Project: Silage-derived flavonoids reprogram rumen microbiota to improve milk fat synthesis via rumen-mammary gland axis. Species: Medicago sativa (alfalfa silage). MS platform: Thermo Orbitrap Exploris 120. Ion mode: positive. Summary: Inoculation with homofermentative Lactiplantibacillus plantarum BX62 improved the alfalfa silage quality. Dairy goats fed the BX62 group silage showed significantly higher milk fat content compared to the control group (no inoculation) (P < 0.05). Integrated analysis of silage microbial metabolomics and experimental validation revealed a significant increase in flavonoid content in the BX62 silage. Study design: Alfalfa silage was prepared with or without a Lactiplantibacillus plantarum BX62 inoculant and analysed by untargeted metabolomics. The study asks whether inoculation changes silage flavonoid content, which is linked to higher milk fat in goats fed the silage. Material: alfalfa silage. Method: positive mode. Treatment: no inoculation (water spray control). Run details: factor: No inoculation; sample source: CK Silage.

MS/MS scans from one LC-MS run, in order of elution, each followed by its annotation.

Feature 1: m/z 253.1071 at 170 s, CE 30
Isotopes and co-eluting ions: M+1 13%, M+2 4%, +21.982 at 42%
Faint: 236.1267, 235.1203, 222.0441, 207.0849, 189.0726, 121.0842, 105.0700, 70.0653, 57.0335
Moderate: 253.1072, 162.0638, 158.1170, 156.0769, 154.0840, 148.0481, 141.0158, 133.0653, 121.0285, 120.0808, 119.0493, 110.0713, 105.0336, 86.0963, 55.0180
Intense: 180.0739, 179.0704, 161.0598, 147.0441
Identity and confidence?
Likely formula C13H16O5 ([M+H]+, ion C13H17O5+).
Chance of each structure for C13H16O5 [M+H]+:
  COc1cc(C=CC=O)ccc1OC(CO)CO (32%)
  something else (68%)
Peak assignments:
  253.1072 precursor
  179.0704 C10H11O3+ (loss of C3H6O2)
  161.0598 C10H9O2+ (loss of C3H8O3)
  147.0441 C9H7O2+
  133.0653 C9H9O+
  121.0285 C7H5O2+
  119.0493 C8H7O+
  105.0700 C8H9+
  105.0336 C7H5O+
  57.0335 C3H5O+
  55.0180 C3H3O+

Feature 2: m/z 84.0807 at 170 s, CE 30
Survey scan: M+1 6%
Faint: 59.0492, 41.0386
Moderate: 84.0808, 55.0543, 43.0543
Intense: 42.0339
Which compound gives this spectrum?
Composition C5H10N+; not identified further. Likely class: Organonitrogen compounds.
Peak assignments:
  84.0808 precursor
  55.0543 C4H7+ (loss of CH3N)
  43.0543 C3H7+ (loss of C2H3N)
  42.0339 C2H4N+ (loss of C3H6)

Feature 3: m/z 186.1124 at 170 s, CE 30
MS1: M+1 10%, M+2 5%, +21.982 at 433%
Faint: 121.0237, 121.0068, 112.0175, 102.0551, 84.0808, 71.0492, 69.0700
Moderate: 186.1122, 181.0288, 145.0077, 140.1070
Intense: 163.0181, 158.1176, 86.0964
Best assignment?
Composition C9H16NO3+; not identified further.
Peak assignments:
  186.1122 precursor
  158.1176 C8H16NO2+ (loss of CO)
  140.1070 C8H14NO+ (loss of CH2O2)
  86.0964 C5H12N+
  69.0700 C5H9+
